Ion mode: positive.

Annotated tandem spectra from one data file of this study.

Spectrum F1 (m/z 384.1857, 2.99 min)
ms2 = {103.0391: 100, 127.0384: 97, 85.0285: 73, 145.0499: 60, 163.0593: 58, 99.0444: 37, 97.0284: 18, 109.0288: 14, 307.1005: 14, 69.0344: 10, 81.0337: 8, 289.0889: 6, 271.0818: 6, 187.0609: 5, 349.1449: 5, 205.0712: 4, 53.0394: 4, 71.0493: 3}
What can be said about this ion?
Ion C15H30NO10+, likely [M+NH4]+ of C15H26O10; structure open. Likely class: Saccharolipids.
Assigned peaks: m/z 69.0344 C4H5O+; m/z 81.0337 C5H5O+; m/z 85.0285 C4H5O2+; m/z 97.0284 C5H5O2+; m/z 99.0444 C5H7O2+; m/z 103.0391 C4H7O3+; m/z 109.0288 C6H5O2+; m/z 127.0384 C6H7O3+; m/z 145.0499 C6H9O4+; m/z 187.0609 C8H11O5+; m/z 271.0818 C12H15O7+
Chance of each structure for C15H26O10 [M+NH4]+: CC(C)OC1OC(COC(=O)CC(C)(O)CC(=O)O)C(O)C(O)C1O: 0.22; CC(C)OC1OC(CO)C(OC(=O)CC(C)(O)CC(=O)O)C(O)C1O: 0.13; something else: 0.65

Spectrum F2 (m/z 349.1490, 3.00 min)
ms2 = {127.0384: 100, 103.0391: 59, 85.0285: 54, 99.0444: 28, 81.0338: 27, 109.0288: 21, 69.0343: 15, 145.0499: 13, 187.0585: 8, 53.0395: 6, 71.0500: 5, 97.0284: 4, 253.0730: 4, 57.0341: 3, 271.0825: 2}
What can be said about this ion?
Composition C15H25O9+; not identified further.
Assigned peaks: m/z 53.0395 C4H5+; m/z 69.0343 C4H5O+; m/z 71.0500 C4H7O+; m/z 81.0338 C5H5O+; m/z 85.0285 C4H5O2+; m/z 97.0284 C5H5O2+; m/z 99.0444 C5H7O2+; m/z 103.0391 C4H7O3+; m/z 109.0288 C6H5O2+; m/z 127.0384 C6H7O3+; m/z 145.0499 C6H9O4+
Chance of each structure for C15H26O10 [M+H-H2O]+: CC(C)OC1OC(COC(=O)CC(C)(O)CC(=O)O)C(O)C(O)C1O: 0.30; CC(C)OC1OC(CO)C(OC(=O)CC(C)(O)CC(=O)O)C(O)C1O: 0.07; something else: 0.63

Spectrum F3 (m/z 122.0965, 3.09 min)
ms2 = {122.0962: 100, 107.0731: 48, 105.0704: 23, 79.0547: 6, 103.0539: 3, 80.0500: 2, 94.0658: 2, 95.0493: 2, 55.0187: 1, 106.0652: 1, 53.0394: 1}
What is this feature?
Ion C8H12N+, likely [M+H]+ of C8H11N; structure open. Likely class: Benzene and substituted derivatives.
Assigned peaks: m/z 79.0547 C6H7+ loss of C2H5N; m/z 80.0500 C5H6N+ loss of C3H6; m/z 94.0658 C6H8N+ loss of C2H4; m/z 105.0704 C8H9+ loss of NH3; m/z 107.0731 C7H9N+•; m/z 122.0962 precursor
Chance of each structure for C8H11N [M+H]+: 2,5-Xylidine, Cc1ccc(C)c(N)c1: 0.29; 2,3-Xylidine, Cc1cccc(N)c1C: 0.11; 2,6-Xylidine, Cc1cccc(C)c1N: 0.08; 3,5-Xylidine, Cc1cc(C)cc(N)c1: 0.06; 2,4-Dimethylaniline, Cc1ccc(N)c(C)c1: 0.05; something else: 0.41

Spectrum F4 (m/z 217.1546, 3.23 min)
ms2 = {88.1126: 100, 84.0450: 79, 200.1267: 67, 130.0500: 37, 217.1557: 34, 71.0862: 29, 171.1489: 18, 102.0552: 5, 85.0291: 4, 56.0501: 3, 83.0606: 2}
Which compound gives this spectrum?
Ion C10H21N2O3+, likely [M+H]+ of C10H20N2O3; structure open.
Assigned peaks: m/z 71.0862 C5H11+; m/z 84.0450 C4H6NO+; m/z 85.0291 C4H5O2+; m/z 88.1126 C5H14N+; m/z 102.0552 C4H8NO2+; m/z 130.0500 C5H8NO3+ loss of C5H13N; m/z 171.1489 C9H19N2O+ loss of CH2O2; m/z 217.1557 precursor
Chance of each structure for C10H20N2O3 [M+H]+: 2-amino-5-oxo-5-(pentylamino)pentanoic acid, CCCCCNC(=O)CCC(N)C(=O)O: 0.17; CC(C)CCNC(=O)CCC(N)C(=O)O (in silico): 0.08; 2-amino-5-(2-methylbutylamino)-5-oxopentanoic acid, CCC(C)CNC(=O)CCC(N)C(=O)O (in silico): 0.05; something else: 0.70

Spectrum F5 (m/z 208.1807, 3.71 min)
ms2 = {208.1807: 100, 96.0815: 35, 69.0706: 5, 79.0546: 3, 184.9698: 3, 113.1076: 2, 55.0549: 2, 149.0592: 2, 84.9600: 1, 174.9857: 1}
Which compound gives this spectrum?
Composition C12H22N3+; not identified further. Likely class: Organonitrogen compounds.
Assigned peaks: m/z 55.0549 C4H7+; m/z 69.0706 C5H9+; m/z 79.0546 C6H7+; m/z 96.0815 C6H10N+; m/z 113.1076 C6H13N2+ loss of C6H9N; m/z 208.1807 precursor

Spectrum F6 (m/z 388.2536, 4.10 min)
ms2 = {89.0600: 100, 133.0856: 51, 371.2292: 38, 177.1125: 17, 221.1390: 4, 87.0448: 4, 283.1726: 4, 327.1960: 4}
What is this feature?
Best structure, with high confidence: Octaethylene glycol, OCCOCCOCCOCCOCCOCCOCCOCCO (C16H34O9, [M+NH4]+).
Assigned peaks: m/z 87.0448 C4H7O2+; m/z 89.0600 C4H9O2+ (piece *CCOCCO); m/z 133.0856 C6H13O3+ (piece *CCOCCOCCO); m/z 177.1125 C8H17O4+ (piece *CCOCCOCCOCCO); m/z 371.2292 C16H35O9+ loss of NH3
Chance of each structure for C16H34O9 [M+NH4]+: Octaethylene glycol, OCCOCCOCCOCCOCCOCCOCCOCCO: 0.92; something else: 0.08

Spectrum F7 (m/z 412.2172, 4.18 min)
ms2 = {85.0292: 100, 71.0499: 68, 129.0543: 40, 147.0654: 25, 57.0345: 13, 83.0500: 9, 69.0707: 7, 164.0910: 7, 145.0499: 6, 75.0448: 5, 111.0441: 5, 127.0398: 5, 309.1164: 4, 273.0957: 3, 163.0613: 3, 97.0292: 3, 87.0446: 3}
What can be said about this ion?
Ion C17H34NO10+, likely [M+NH4]+ of C17H30O10; structure open.
Assigned peaks: m/z 57.0345 C3H5O+; m/z 69.0707 C5H9+; m/z 71.0499 C4H7O+; m/z 75.0448 C3H7O2+; m/z 83.0500 C5H7O+; m/z 85.0292 C4H5O2+; m/z 111.0441 C6H7O2+; m/z 127.0398 C6H7O3+; m/z 129.0543 C6H9O3+; m/z 145.0499 C6H9O4+; m/z 147.0654 C6H11O4+; m/z 164.0910 C6H14NO4+
Chance of each structure for C17H30O10 [M+NH4]+: C=C(C)CCOC1OC(COC2OC(C)C(O)C(O)C2O)C(O)C(O)C1O (in silico): 0.11; C=CC(C)(C)OC1OC(COC2OC(C)C(O)C(O)C2O)C(O)C(O)C1O: 0.06; C=C(C)CCOC1OC(CO)C(O)C(O)C1OC1OC(C)C(O)C(O)C1O (in silico): 0.04; something else: 0.79

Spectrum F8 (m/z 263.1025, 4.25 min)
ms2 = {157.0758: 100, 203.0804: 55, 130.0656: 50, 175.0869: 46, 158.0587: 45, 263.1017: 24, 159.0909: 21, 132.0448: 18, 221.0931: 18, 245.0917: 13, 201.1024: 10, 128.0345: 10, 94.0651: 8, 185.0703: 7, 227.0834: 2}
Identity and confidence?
Ion C13H15N2O4+, likely [M+H]+ of C13H14N2O4; structure open. Likely class: Indoles and derivatives.
Assigned peaks: m/z 94.0651 C6H8N+; m/z 128.0345 C5H6NO3+; m/z 130.0656 C9H8N+; m/z 132.0448 C8H6NO+; m/z 157.0758 C10H9N2+; m/z 159.0909 C10H11N2+; m/z 175.0869 C10H11N2O+ loss of C3H4O3; m/z 185.0703 C11H9N2O+ loss of C2H6O3; m/z 201.1024 C12H13N2O+ loss of CH2O3; m/z 221.0931 C11H13N2O3+ loss of C2H2O; m/z 245.0917 C13H13N2O3+ loss of H2O; m/z 263.1017 precursor
Chance of each structure for C13H14N2O4 [M+H]+: CC(=O)N1C(C(=O)O)CC2(O)c3ccccc3NC12: 0.40; 2-acetamido-3-(2-oxo-1,3-dihydroindol-3-yl)propanoic acid, CC(=O)NC(CC1C(=O)Nc2ccccc21)C(=O)O: 0.16; something else: 0.44

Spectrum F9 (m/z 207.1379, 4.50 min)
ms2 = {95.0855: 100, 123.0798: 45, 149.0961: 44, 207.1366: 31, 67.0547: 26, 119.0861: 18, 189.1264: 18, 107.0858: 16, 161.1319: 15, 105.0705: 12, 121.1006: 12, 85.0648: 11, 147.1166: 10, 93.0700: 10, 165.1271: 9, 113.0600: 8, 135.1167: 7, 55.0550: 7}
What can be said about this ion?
Composition C13H19O2+; not identified further.
Assigned peaks: m/z 55.0550 C4H7+; m/z 67.0547 C5H7+; m/z 85.0648 C5H9O+; m/z 93.0700 C7H9+; m/z 95.0855 C7H11+; m/z 105.0705 C8H9+; m/z 107.0858 C8H11+; m/z 113.0600 C6H9O2+ loss of C7H10; m/z 119.0861 C9H11+ loss of C4H8O2; m/z 121.1006 C9H13+ loss of C4H6O2; m/z 123.0798 C8H11O+ loss of C5H8O; m/z 135.1167 C10H15+ loss of C3H4O2; m/z 147.1166 C11H15+ loss of C2H4O2; m/z 149.0961 C10H13O+ loss of C3H6O; m/z 161.1319 C12H17+ loss of CH2O2; m/z 165.1271 C11H17O+ loss of C2H2O; m/z 207.1366 precursor

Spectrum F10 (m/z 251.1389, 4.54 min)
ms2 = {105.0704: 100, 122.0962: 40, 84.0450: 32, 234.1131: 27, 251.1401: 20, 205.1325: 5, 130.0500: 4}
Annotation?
Ion C13H19N2O3+, likely [M+H]+ of C13H18N2O3; structure open.
Assigned peaks: m/z 84.0450 C4H6NO+; m/z 105.0704 C8H9+; m/z 122.0962 C8H12N+; m/z 130.0500 C5H8NO3+; m/z 234.1131 C13H16NO3+ loss of NH3; m/z 251.1401 precursor
Chance of each structure for C13H18N2O3 [M+H]+: 2-amino-5-oxo-5-(2-phenylethylamino)pentanoic acid, NC(CCC(=O)NCCc1ccccc1)C(=O)O (in silico): 0.23; something else: 0.77

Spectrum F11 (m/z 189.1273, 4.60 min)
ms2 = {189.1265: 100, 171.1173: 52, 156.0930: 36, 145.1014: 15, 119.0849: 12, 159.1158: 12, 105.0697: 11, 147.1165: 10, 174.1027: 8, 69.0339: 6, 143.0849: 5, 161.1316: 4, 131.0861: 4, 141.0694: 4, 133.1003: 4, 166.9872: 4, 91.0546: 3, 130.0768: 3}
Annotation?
Composition C13H17O+; not identified further.
Assigned peaks: m/z 69.0339 C4H5O+; m/z 91.0546 C7H7+ loss of C6H10O; m/z 105.0697 C8H9+ loss of C5H8O; m/z 119.0849 C9H11+ loss of C4H6O; m/z 131.0861 C10H11+ loss of C3H6O; m/z 141.0694 C11H9+ loss of C2H8O; m/z 143.0849 C11H11+ loss of C2H6O; m/z 145.1014 C11H13+ loss of C2H4O; m/z 147.1165 C11H15+ loss of C2H2O; m/z 156.0930 C12H12+•; m/z 171.1173 C13H15+ loss of H2O; m/z 189.1265 precursor

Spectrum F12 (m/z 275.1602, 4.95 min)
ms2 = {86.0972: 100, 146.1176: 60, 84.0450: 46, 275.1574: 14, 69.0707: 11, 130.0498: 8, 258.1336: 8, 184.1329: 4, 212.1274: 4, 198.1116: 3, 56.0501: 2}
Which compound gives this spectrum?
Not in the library, but it fragments like gamma-Glutamylleucine (CC(C)CC(NC(=O)CCC(N)C(=O)O)C(=O)O) offset by +14.0157 = +CH2. So [M+H]+ of C12H22N2O5. Most simply one more CH2 (methylated form or homolog), position undetermined.
Assigned peaks: m/z 56.0501 C3H6N+; m/z 84.0450 C4H6NO+; m/z 86.0972 C5H12N+; m/z 130.0498 C5H8NO3+; m/z 146.1176 C7H16NO2+; m/z 184.1329 C10H18NO2+ loss of C2H5NO3; m/z 212.1274 C11H18NO3+ loss of CH5NO2; m/z 258.1336 C12H20NO5+ loss of NH3; m/z 275.1574 precursor

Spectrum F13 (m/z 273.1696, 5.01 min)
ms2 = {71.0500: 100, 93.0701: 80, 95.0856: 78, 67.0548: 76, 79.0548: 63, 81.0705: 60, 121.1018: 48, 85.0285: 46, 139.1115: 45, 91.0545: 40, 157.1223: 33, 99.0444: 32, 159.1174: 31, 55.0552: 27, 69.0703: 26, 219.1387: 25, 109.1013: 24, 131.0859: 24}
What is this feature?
Composition C14H25O5+; not identified further.
Assigned peaks: m/z 55.0552 C4H7+; m/z 67.0548 C5H7+; m/z 69.0703 C5H9+; m/z 71.0500 C4H7O+; m/z 79.0548 C6H7+; m/z 81.0705 C6H9+; m/z 85.0285 C4H5O2+; m/z 91.0545 C7H7+; m/z 93.0701 C7H9+; m/z 95.0856 C7H11+; m/z 99.0444 C5H7O2+; m/z 109.1013 C8H13+; m/z 121.1018 C9H13+; m/z 131.0859 C10H11+; m/z 139.1115 C9H15O+; m/z 157.1223 C9H17O2+; m/z 159.1174 C12H15+; m/z 219.1387 C14H19O2+ loss of 3 H2O

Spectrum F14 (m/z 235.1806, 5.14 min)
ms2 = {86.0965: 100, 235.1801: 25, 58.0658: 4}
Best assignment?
Ion C14H23N2O+, likely [M+H]+ of C14H22N2O; structure open.
Assigned peaks: m/z 58.0658 C3H8N+; m/z 86.0965 C5H12N+; m/z 235.1801 precursor

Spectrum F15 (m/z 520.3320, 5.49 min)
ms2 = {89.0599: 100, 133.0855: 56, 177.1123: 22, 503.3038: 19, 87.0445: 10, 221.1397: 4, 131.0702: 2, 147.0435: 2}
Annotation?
Putatively undecaethylene glycol (C22H46O12, [M+NH4]+): OCCOCCOCCOCCOCCOCCOCCOCCOCCOCCOCCO.
Assigned peaks: m/z 87.0445 C4H7O2+; m/z 89.0599 C4H9O2+ (piece *CCOCCO); m/z 131.0702 C6H11O3+; m/z 133.0855 C6H13O3+ (piece *CCOCCOCCO); m/z 177.1123 C8H17O4+ (piece *CCOCCOCCOCCO); m/z 221.1397 C10H21O5+ (piece *CCOCCOCCOCCOCCO)

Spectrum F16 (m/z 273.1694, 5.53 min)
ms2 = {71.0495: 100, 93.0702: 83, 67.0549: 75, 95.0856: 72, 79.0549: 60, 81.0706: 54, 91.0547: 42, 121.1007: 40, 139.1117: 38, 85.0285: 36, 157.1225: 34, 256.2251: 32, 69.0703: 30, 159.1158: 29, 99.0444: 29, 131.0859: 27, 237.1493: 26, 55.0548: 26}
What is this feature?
Formula only (level 4): ion C14H25O5+; adduct uncertain.
Assigned peaks: m/z 55.0548 C4H7+; m/z 67.0549 C5H7+; m/z 69.0703 C5H9+; m/z 71.0495 C4H7O+; m/z 79.0549 C6H7+; m/z 81.0706 C6H9+; m/z 85.0285 C4H5O2+; m/z 91.0547 C7H7+; m/z 93.0702 C7H9+; m/z 95.0856 C7H11+; m/z 99.0444 C5H7O2+; m/z 121.1007 C9H13+; m/z 131.0859 C10H11+; m/z 139.1117 C9H15O+; m/z 157.1225 C9H17O2+; m/z 237.1493 C14H21O3+ loss of 2 H2O

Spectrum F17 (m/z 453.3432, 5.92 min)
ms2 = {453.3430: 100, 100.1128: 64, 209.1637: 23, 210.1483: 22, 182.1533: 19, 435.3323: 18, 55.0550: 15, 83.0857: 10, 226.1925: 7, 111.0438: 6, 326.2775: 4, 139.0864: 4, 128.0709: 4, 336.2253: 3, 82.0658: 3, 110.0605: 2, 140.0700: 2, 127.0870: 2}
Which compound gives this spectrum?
Composition C24H45N4O4+; not identified further.
Assigned peaks: m/z 55.0550 C4H7+; m/z 82.0658 C5H8N+; m/z 83.0857 C6H11+; m/z 100.1128 C6H14N+; m/z 111.0438 C6H7O2+; m/z 128.0709 C6H10NO2+; m/z 139.0864 C7H11N2O+; m/z 210.1483 C12H20NO2+; m/z 226.1925 C12H24N3O+; m/z 435.3323 C24H43N4O3+ loss of H2O; m/z 453.3430 precursor

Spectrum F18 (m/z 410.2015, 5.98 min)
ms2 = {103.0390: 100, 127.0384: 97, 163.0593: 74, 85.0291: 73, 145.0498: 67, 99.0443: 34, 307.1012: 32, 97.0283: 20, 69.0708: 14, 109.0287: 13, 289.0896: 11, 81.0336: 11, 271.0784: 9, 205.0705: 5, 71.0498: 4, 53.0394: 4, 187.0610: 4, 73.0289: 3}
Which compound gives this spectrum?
Ion C17H32NO10+, likely [M+NH4]+ of C17H28O10; structure open.
Assigned peaks: m/z 69.0708 C5H9+; m/z 71.0498 C4H7O+; m/z 81.0336 C5H5O+; m/z 85.0291 C4H5O2+; m/z 97.0283 C5H5O2+; m/z 99.0443 C5H7O2+; m/z 103.0390 C4H7O3+; m/z 109.0287 C6H5O2+; m/z 127.0384 C6H7O3+; m/z 145.0498 C6H9O4+; m/z 163.0593 C6H11O5+; m/z 205.0705 C8H13O6+
Chance of each structure for C17H28O10 [M+NH4]+: C=C(C)CCOC1OC(COC(=O)CC(C)(O)CC(=O)O)C(O)C(O)C1O (in silico): 0.17; something else: 0.83

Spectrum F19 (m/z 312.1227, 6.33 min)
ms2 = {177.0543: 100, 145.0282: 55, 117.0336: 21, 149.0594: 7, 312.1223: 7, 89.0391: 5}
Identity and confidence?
Composition C18H18NO4+; not identified further.
Assigned peaks: m/z 89.0391 C7H5+; m/z 117.0336 C8H5O+; m/z 145.0282 C9H5O2+; m/z 149.0594 C9H9O2+; m/z 177.0543 C10H9O3+; m/z 312.1223 precursor

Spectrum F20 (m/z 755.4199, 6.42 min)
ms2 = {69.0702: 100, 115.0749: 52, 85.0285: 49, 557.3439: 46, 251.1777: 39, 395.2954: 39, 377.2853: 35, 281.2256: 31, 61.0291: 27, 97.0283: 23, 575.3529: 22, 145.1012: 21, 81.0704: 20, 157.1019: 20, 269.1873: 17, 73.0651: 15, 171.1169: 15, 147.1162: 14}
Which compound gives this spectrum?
Composition C39H63O14+; not identified further. Likely class: Steroids and steroid derivatives.
Assigned peaks: m/z 61.0291 C2H5O2+; m/z 69.0702 C5H9+; m/z 73.0651 C4H9O+; m/z 81.0704 C6H9+; m/z 85.0285 C4H5O2+; m/z 97.0283 C5H5O2+; m/z 115.0749 C6H11O2+; m/z 145.1012 C11H13+; m/z 147.1162 C11H15+; m/z 157.1019 C12H13+; m/z 171.1169 C13H15+; m/z 281.2256 C21H29+; m/z 377.2853 C27H37O+; m/z 395.2954 C27H39O2+

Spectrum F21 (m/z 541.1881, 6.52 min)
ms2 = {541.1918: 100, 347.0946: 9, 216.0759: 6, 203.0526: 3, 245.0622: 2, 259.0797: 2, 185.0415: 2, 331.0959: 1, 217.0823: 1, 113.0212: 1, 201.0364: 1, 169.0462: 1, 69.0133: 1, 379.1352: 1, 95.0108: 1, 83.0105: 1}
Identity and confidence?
Level 3: related to the [M+Na]+ ion of 3-[4-(beta-D-Glucopyranosyloxy)-3,5-dimethoxyphenyl]-2-propen-1-yl beta-D-glucopyranoside, COc1cc(C=CCOC2OC(CO)C(O)C(O)C2O)cc(OC)c1OC1OC(CO)C(O)C(O)C1O, with -O (-15.9949 Da). Likely C23H34O13, observed as [M+Na]+. Likely change: one oxygen fewer (a deoxy form). The link is tentative.
Assigned peaks: m/z 95.0108 C3H4NaO2+; m/z 113.0212 C3H6NaO3+; m/z 185.0415 C6H10NaO5+; m/z 201.0364 C6H10NaO6+; m/z 203.0526 C6H12NaO6+; m/z 216.0759 C11H13NaO3+•; m/z 259.0797 C9H16NaO7+; m/z 347.0946 C12H20NaO10+; m/z 379.1352 C17H24NaO8+; m/z 541.1918 precursor

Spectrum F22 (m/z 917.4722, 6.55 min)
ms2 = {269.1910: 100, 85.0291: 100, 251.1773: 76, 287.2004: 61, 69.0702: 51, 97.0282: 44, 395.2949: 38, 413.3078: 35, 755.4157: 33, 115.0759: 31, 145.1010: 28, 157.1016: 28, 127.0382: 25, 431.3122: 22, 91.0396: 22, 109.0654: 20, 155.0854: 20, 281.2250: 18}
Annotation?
Composition C45H73O19+; not identified further.
Assigned peaks: m/z 69.0702 C5H9+; m/z 85.0291 C4H5O2+; m/z 91.0396 C3H7O3+; m/z 97.0282 C5H5O2+; m/z 109.0654 C7H9O+; m/z 115.0759 C6H11O2+; m/z 127.0382 C6H7O3+; m/z 145.1010 C11H13+; m/z 155.0854 C12H11+; m/z 157.1016 C12H13+; m/z 269.1910 C19H25O+; m/z 287.2004 C19H27O2+; m/z 395.2949 C27H39O2+

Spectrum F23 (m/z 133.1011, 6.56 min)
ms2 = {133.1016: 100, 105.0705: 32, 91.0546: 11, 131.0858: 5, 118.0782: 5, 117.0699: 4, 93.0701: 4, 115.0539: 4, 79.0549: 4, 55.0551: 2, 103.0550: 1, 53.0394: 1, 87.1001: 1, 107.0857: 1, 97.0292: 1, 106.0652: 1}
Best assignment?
Composition C10H13+; not identified further.
Assigned peaks: m/z 55.0551 C4H7+ loss of C6H6; m/z 79.0549 C6H7+ loss of C4H6; m/z 91.0546 C7H7+ loss of C3H6; m/z 93.0701 C7H9+ loss of C3H4; m/z 103.0550 C8H7+ loss of C2H6; m/z 105.0705 C8H9+ loss of C2H4; m/z 117.0699 C9H9+ loss of CH4; m/z 118.0782 C9H10+•; m/z 133.1016 precursor

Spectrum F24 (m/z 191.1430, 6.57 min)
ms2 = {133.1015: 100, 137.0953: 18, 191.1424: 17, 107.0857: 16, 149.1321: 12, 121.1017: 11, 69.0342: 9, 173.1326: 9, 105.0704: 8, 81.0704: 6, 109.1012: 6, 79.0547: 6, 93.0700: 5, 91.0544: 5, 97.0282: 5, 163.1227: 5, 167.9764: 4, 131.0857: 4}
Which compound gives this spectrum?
Composition C13H19O+; not identified further.
Assigned peaks: m/z 69.0342 C4H5O+; m/z 79.0547 C6H7+; m/z 81.0704 C6H9+; m/z 91.0544 C7H7+; m/z 93.0700 C7H9+ loss of C6H10O; m/z 105.0704 C8H9+ loss of C5H10O; m/z 107.0857 C8H11+ loss of C5H8O; m/z 109.1012 C8H13+ loss of C5H6O; m/z 121.1017 C9H13+ loss of C4H6O; m/z 131.0857 C10H11+ loss of C3H8O; m/z 133.1015 C10H13+ loss of C3H6O; m/z 137.0953 C9H13O+ loss of C4H6; m/z 149.1321 C11H17+ loss of C2H2O; m/z 173.1326 C13H17+ loss of H2O; m/z 191.1424 precursor

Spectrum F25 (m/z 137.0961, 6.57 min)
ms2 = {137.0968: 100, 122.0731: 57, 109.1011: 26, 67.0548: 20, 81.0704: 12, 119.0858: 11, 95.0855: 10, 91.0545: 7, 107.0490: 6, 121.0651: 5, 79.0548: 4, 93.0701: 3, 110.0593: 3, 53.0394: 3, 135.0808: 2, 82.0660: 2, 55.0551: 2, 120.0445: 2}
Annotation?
Composition C9H13O+; not identified further.
Assigned peaks: m/z 53.0394 C4H5+ loss of C5H8O; m/z 67.0548 C5H7+ loss of C4H6O; m/z 79.0548 C6H7+ loss of C3H6O; m/z 81.0704 C6H9+ loss of C3H4O; m/z 91.0545 C7H7+ loss of C2H6O; m/z 93.0701 C7H9+ loss of C2H4O; m/z 95.0855 C7H11+ loss of C2H2O; m/z 107.0490 C7H7O+ loss of C2H6; m/z 109.1011 C8H13+ loss of CO; m/z 119.0858 C9H11+ loss of H2O; m/z 121.0651 C8H9O+ loss of CH4; m/z 122.0731 C8H10O+•; m/z 137.0968 precursor

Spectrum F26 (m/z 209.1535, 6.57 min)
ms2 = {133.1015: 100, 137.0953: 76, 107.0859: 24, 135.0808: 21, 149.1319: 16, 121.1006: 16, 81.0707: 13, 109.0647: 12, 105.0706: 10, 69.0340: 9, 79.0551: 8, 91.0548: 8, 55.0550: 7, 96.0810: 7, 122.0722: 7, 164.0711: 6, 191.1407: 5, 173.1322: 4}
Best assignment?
Composition C13H21O2+; not identified further.
Assigned peaks: m/z 55.0550 C4H7+; m/z 69.0340 C4H5O+; m/z 79.0551 C6H7+; m/z 81.0707 C6H9+; m/z 91.0548 C7H7+; m/z 105.0706 C8H9+; m/z 107.0859 C8H11+; m/z 109.0647 C7H9O+; m/z 121.1006 C9H13+ loss of C4H8O2; m/z 133.1015 C10H13+ loss of C3H8O2; m/z 135.0808 C9H11O+ loss of C4H10O; m/z 137.0953 C9H13O+ loss of C4H8O; m/z 149.1319 C11H17+ loss of C2H4O2; m/z 173.1322 C13H17+ loss of 2 H2O
Chance of each structure for C13H20O2 [M+H]+: CC1=CC(=O)CC(C)(C)C1C=CC(C)O: 0.35; something else: 0.65

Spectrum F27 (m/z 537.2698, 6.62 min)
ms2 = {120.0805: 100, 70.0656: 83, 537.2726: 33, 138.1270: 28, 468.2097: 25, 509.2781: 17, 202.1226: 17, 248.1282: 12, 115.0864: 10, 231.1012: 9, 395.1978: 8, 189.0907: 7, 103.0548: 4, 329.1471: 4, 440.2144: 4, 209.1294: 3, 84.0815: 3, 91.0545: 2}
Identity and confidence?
Ion C29H37N4O6+, likely [M+H]+ of C29H36N4O6; structure open.
Assigned peaks: m/z 70.0656 C4H8N+; m/z 103.0548 C8H7+; m/z 115.0864 C5H11N2O+; m/z 120.0805 C8H10N+; m/z 138.1270 C9H16N+; m/z 189.0907 C12H13O2+; m/z 202.1226 C13H16NO+; m/z 231.1012 C14H15O3+; m/z 248.1282 C14H18NO3+; m/z 329.1471 C13H21N4O6+; m/z 395.1978 C23H27N2O4+; m/z 509.2781 C28H37N4O5+ loss of CO; m/z 537.2726 precursor

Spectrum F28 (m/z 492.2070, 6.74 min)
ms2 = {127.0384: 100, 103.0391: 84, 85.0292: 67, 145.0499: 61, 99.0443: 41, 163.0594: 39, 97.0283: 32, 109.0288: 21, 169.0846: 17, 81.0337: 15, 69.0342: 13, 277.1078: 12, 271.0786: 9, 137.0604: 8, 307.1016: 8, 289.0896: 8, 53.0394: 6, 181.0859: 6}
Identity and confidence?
Level 3: related to the [M+NH4]+ ion of 2-(hydroxymethyl)-6-[[3,4,5-trihydroxy-6-(4-prop-2-enylphenoxy)oxan-2-yl]methoxy]oxane-3,4,5-triol, C=CCc1ccc(OC2OC(COC3OC(CO)C(O)C(O)C3O)C(O)C(O)C2O)cc1, with +O (+15.9949 Da). Ion C21H34NO12+, neutral C21H30O12. Treat the relationship as a lead only.
Assigned peaks: m/z 53.0394 C4H5+; m/z 69.0342 C4H5O+; m/z 81.0337 C5H5O+; m/z 85.0292 C4H5O2+; m/z 97.0283 C5H5O2+; m/z 99.0443 C5H7O2+; m/z 103.0391 C4H7O3+; m/z 109.0288 C6H5O2+; m/z 127.0384 C6H7O3+; m/z 145.0499 C6H9O4+; m/z 163.0594 C6H11O5+

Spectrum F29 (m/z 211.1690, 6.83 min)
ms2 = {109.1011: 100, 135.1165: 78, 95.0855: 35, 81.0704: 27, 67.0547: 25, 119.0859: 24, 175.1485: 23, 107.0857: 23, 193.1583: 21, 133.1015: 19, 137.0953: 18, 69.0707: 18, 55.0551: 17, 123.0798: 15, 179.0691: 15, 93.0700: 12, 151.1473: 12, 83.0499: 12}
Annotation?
Composition C13H23O2+; not identified further.
Assigned peaks: m/z 55.0551 C4H7+; m/z 67.0547 C5H7+; m/z 69.0707 C5H9+; m/z 81.0704 C6H9+; m/z 83.0499 C5H7O+; m/z 93.0700 C7H9+; m/z 95.0855 C7H11+; m/z 107.0857 C8H11+; m/z 109.1011 C8H13+; m/z 123.0798 C8H11O+ loss of C5H12O; m/z 133.1015 C10H13+ loss of C3H10O2; m/z 135.1165 C10H15+ loss of C3H8O2; m/z 137.0953 C9H13O+ loss of C4H10O; m/z 151.1473 C11H19+ loss of C2H4O2; m/z 175.1485 C13H19+ loss of 2 H2O; m/z 193.1583 C13H21O+ loss of H2O
